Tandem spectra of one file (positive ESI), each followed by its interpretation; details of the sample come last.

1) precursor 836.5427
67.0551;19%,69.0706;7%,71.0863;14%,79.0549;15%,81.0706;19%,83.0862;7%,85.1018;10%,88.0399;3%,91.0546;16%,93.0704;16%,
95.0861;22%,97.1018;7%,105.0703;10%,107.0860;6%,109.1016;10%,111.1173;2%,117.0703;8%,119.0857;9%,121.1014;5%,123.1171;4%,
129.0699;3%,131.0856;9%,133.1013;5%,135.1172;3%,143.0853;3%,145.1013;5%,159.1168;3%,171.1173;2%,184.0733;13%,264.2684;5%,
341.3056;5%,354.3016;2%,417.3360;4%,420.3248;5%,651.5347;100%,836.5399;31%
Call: Lipid: PS 40:6 (C46H78NO10P, [M+H]+). Sum composition; the individual chains are not resolved. Eluted at 20.6 min.
Peak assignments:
- 67.0551 C5H7+
- 69.0706 C5H9+
- 71.0863 C5H11+
- 79.0549 C6H7+
- 81.0706 C6H9+
- 83.0862 C6H11+
- 85.1018 C6H13+
- 91.0546 C7H7+
- 93.0704 C7H9+
- 95.0861 C7H11+
- 97.1018 C7H13+
- 105.0703 C8H9+
- 107.0860 C8H11+
- 109.1016 C8H13+
- 117.0703 C9H9+
- 119.0857 C9H11+
- 121.1014 C9H13+
- 123.1171 C9H15+
- 131.0856 C10H11+
- 133.1013 C10H13+
- 145.1013 C11H13+
- 341.3056 C21H41O3+
- 420.3248 C22H47NO4P+
- 836.5399 C46H79NO10P+ (precursor)

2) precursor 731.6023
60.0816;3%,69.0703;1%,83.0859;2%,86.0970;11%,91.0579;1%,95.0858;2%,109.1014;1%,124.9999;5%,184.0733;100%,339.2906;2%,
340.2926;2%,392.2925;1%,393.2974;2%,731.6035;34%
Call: Lipid: SM 36:1;O2 (C41H83N2O6P, [M+H]+). Eluted at 20.6 min.
Peak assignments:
- 86.0970 C5H12N+
- 124.9999 C2H6O4P+
- 731.6035 C41H84N2O6P+ (precursor)

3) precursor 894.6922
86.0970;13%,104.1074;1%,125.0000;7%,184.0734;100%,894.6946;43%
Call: Ion C52H97NO8P+, likely [M+H]+ of C52H96NO8P; structure open. Class: Glycerophospholipids. Eluted at 20.6 min.
Peak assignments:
- 86.0970 C5H12N+
- 125.0000 C2H6O4P+
- 894.6946 C52H97NO8P+ (precursor)

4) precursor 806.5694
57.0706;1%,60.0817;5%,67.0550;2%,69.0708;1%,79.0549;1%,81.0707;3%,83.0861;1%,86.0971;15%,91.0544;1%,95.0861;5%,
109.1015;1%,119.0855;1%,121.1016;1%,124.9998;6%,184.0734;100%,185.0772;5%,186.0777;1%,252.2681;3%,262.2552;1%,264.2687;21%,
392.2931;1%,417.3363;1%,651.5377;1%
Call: PC 38:6, C46H80NO8P, [M+H]+; phosphatidylcholine by its class-specific fragments. Sum composition; the individual chains are not resolved. Eluted at 20.6 min.
Peak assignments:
- 60.0817 C3H10N+
- 86.0971 C5H12N+
- 95.0861 C7H11+
- 124.9998 C2H6O4P+
- 264.2687 C18H34N+

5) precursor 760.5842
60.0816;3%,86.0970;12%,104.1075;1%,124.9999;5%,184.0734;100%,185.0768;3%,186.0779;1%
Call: phosphatidylcholine; PC 34:1; C42H82NO8P; [M+H]+. Eluted at 20.6 min.
Peak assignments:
- 86.0970 C5H12N+
- 124.9999 C2H6O4P+

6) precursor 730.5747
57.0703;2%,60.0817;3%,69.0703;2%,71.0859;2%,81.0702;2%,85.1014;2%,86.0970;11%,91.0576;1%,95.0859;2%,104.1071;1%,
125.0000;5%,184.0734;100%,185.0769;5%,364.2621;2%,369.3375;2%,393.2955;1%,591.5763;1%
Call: The ion is C41H81NO7P+. Class: Glycerophospholipids. Eluted at 20.7 min.
Peak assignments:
- 86.0970 C5H12N+
- 125.0000 C2H6O4P+

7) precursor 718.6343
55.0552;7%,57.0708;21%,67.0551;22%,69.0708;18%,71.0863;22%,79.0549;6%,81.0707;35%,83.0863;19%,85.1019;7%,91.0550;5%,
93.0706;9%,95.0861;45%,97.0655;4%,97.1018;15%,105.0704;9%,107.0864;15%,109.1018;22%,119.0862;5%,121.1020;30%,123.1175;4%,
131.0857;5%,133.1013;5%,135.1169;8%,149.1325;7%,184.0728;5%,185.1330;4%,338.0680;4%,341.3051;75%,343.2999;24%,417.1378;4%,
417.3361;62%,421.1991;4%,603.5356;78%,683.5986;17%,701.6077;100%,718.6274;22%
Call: diacylglycerol; DG 18:0_24:4; C45H80O5; [M+NH4]+. Eluted at 20.7 min.
Peak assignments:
- 55.0552 C4H7+
- 57.0708 C4H9+
- 67.0551 C5H7+
- 69.0708 C5H9+
- 71.0863 C5H11+
- 79.0549 C6H7+
- 81.0707 C6H9+
- 83.0863 C6H11+
- 85.1019 C6H13+
- 91.0550 C7H7+
- 93.0706 C7H9+
- 95.0861 C7H11+
- 97.0655 C6H9O+
- 97.1018 C7H13+
- 105.0704 C8H9+
- 107.0864 C8H11+
- 109.1018 C8H13+
- 119.0862 C9H11+
- 121.1020 C9H13+
- 123.1175 C9H15+
- 131.0857 C10H11+
- 133.1013 C10H13+
- 135.1169 C10H15+
- 149.1325 C11H17+
- 185.1330 C14H17+
- 341.3051 C21H41O3+
- 343.2999 C24H39O+
- 603.5356 C39H71O4+
- 683.5986 C45H79O4+ (loss of H2O + NH3)

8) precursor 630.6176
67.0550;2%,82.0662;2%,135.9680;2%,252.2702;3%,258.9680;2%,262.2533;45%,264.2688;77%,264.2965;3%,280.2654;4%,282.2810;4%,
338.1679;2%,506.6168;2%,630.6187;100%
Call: Cer 42:2;O2, C42H81NO3, [M+H-H2O]+; ceramide by its class-specific fragments. Eluted at 20.7 min.
Peak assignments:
- 252.2702 C17H34N+
- 262.2533 C18H32N+
- 264.2688 C18H34N+
- 280.2654 C18H34NO+
- 282.2810 C18H36NO+
- 630.6187 C42H80NO2+ (precursor)

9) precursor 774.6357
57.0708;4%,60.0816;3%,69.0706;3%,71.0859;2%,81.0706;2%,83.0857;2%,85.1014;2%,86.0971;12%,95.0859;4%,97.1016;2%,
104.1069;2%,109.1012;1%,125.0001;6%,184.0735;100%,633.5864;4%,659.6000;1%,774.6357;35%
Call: Level 3: PC O-36:1 | C44H88NO7P | [M+H]+. Eluted at 20.7 min.
Peak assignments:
- 57.0708 C4H9+
- 86.0971 C5H12N+
- 125.0001 C2H6O4P+
- 633.5864 C41H77O4+
- 774.6357 C44H89NO7P+ (precursor)

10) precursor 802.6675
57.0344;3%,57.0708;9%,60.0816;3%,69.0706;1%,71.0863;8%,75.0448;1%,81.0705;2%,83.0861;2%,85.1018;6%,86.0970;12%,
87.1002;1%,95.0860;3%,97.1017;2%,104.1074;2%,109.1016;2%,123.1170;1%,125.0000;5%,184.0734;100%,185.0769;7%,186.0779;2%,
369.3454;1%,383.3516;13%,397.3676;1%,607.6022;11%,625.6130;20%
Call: [M+H]+ of PC O-38:1, C46H92NO7P (rule-based lipid annotation). Eluted at 20.8 min.
Peak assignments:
- 57.0708 C4H9+
- 71.0863 C5H11+
- 85.1018 C6H13+
- 86.0970 C5H12N+
- 125.0000 C2H6O4P+
- 625.6130 C40H81O4+

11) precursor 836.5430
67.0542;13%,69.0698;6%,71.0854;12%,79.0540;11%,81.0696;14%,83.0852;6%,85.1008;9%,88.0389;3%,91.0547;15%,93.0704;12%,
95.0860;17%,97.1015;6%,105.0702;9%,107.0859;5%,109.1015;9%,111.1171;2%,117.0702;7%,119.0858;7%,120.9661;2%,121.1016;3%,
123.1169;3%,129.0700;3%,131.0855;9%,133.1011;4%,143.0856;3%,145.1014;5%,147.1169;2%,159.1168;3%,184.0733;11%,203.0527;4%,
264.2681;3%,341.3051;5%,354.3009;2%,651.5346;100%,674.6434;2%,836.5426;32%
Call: Level 3: PS 40:6 | C46H78NO10P | [M+H]+. Eluted at 20.8 min.
Peak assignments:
- 67.0542 C5H7+
- 69.0698 C5H9+
- 71.0854 C5H11+
- 79.0540 C6H7+
- 81.0696 C6H9+
- 83.0852 C6H11+
- 85.1008 C6H13+
- 91.0547 C7H7+
- 93.0704 C7H9+
- 95.0860 C7H11+
- 97.1015 C7H13+
- 105.0702 C8H9+
- 107.0859 C8H11+
- 109.1015 C8H13+
- 117.0702 C9H9+
- 119.0858 C9H11+
- 131.0855 C10H11+
- 133.1011 C10H13+
- 145.1014 C11H13+
- 341.3051 C21H41O3+
- 836.5426 C46H79NO10P+ (precursor)

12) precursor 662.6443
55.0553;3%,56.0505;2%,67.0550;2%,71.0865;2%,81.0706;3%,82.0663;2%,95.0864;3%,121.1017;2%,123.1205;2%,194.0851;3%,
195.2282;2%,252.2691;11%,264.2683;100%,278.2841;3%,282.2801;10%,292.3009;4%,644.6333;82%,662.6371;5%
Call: Fragments are those of a ceramide. Mass fits Cer 18:1;O2/25:1, C43H83NO3, as [M+H]+. Eluted at 20.8 min.
Peak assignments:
- 252.2691 C17H34N+
- 282.2801 C18H36NO+

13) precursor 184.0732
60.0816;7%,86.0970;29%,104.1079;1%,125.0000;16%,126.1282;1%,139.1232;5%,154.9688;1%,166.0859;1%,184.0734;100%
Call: The ion is C5H15NO4P+. Possibly formed in the source. Eluted at 20.8 min.
Peak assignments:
- 60.0816 C3H10N+
- 86.0970 C5H12N+ (loss of H3PO4)
- 125.0000 C2H6O4P+ (loss of C3H9N)

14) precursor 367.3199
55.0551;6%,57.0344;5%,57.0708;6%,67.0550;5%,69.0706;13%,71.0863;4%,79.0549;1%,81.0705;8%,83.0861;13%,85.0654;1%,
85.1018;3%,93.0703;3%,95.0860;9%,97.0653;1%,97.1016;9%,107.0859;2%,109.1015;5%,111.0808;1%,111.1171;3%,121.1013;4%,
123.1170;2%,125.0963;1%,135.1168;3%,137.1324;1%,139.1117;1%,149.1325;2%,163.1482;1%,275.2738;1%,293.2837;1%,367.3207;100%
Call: The ion is C23H43O3+. Class: Glycerolipids. Eluted at 20.8 min.
Peak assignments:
- 55.0551 C4H7+
- 57.0344 C3H5O+
- 57.0708 C4H9+
- 67.0550 C5H7+
- 69.0706 C5H9+
- 71.0863 C5H11+
- 79.0549 C6H7+
- 81.0705 C6H9+
- 83.0861 C6H11+
- 85.1018 C6H13+
- 93.0703 C7H9+
- 95.0860 C7H11+
- 97.0653 C6H9O+
- 97.1016 C7H13+
- 107.0859 C8H11+
- 109.1015 C8H13+
- 111.0808 C7H11O+
- 111.1171 C8H15+
- 121.1013 C9H13+
- 123.1170 C9H15+
- 125.0963 C8H13O+
- 135.1168 C10H15+
- 137.1324 C10H17+
- 149.1325 C11H17+
- 275.2738 C20H35+ (loss of C3H8O3)
- 367.3207 C23H43O3+ (precursor)

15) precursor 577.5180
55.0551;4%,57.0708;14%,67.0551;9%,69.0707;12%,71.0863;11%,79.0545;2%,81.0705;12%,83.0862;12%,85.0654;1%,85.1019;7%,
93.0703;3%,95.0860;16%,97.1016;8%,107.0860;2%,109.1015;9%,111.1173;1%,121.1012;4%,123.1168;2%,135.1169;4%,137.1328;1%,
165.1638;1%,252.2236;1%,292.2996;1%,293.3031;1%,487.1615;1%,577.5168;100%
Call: DG 34:1, C37H70O5, [M+H-H2O]+ (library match). Class: diacylglycerol. Eluted at 20.9 min.
Peak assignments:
- 55.0551 C4H7+
- 57.0708 C4H9+
- 67.0551 C5H7+
- 69.0707 C5H9+
- 71.0863 C5H11+
- 79.0545 C6H7+
- 81.0705 C6H9+
- 83.0862 C6H11+
- 85.0654 C5H9O+
- 85.1019 C6H13+
- 93.0703 C7H9+
- 95.0860 C7H11+
- 97.1016 C7H13+
- 107.0860 C8H11+
- 109.1015 C8H13+
- 111.1173 C8H15+
- 121.1012 C9H13+
- 123.1168 C9H15+
- 135.1169 C10H15+
- 137.1328 C10H17+
- 165.1638 C12H21+
- 577.5168 C37H69O4+ (precursor)

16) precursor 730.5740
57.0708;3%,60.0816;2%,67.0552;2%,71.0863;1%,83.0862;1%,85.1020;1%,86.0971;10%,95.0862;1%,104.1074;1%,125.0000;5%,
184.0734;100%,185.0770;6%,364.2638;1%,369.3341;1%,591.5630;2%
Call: The ion is C41H81NO7P+. Class: Glycerophospholipids. Eluted at 20.9 min.
Peak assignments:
- 86.0971 C5H12N+
- 125.0000 C2H6O4P+

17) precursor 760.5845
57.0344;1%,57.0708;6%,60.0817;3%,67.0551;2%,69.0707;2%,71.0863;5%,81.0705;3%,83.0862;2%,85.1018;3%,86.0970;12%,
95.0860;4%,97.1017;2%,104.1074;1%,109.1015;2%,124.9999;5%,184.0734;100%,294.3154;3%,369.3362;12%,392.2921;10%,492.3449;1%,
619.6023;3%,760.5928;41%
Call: [M+H]+ of PC 34:1, C42H82NO8P (rule-based lipid annotation). Eluted at 20.9 min.
Peak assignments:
- 57.0708 C4H9+
- 71.0863 C5H11+
- 86.0970 C5H12N+
- 124.9999 C2H6O4P+
- 392.2921 C24H40O4+•
- 760.5928 C42H83NO8P+ (precursor)

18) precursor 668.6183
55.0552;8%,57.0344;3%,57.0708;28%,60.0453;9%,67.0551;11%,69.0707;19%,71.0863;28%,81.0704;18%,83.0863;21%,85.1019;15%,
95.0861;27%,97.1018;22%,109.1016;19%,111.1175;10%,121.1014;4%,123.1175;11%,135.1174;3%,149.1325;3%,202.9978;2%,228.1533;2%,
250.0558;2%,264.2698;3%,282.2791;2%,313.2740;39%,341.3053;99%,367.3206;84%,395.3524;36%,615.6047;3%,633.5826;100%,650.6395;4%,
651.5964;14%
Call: diacylglycerol; DG 38:1; C41H78O5; [M+NH4]+. Eluted at 20.9 min.
Peak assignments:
- 55.0552 C4H7+
- 57.0708 C4H9+
- 60.0453 C2H6NO+
- 67.0551 C5H7+
- 69.0707 C5H9+
- 71.0863 C5H11+
- 81.0704 C6H9+
- 83.0863 C6H11+
- 85.1019 C6H13+
- 95.0861 C7H11+
- 97.1018 C7H13+
- 109.1016 C8H13+
- 111.1175 C8H15+
- 123.1175 C9H15+
- 313.2740 C19H37O3+
- 341.3053 C21H41O3+
- 395.3524 C25H47O3+
- 633.5826 C41H77O4+ (loss of H2O + NH3)
- 651.5964 C41H79O5+ (loss of NH3)

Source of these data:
Species: Mus musculus
Mass spectrometer: Q Exactive
Run details: material: whole brain; genotype: wild type; extract: chloroform lipid extract, 3x diluted; method: reverse phase LC, Q Exactive, positive mode
Study: MetaboLights MTBLS378 - GNPS FDR-controlled metabolite annotation for high-resolution imaging mass spectrometry imaging MS (LC-MS assay)
MassIVE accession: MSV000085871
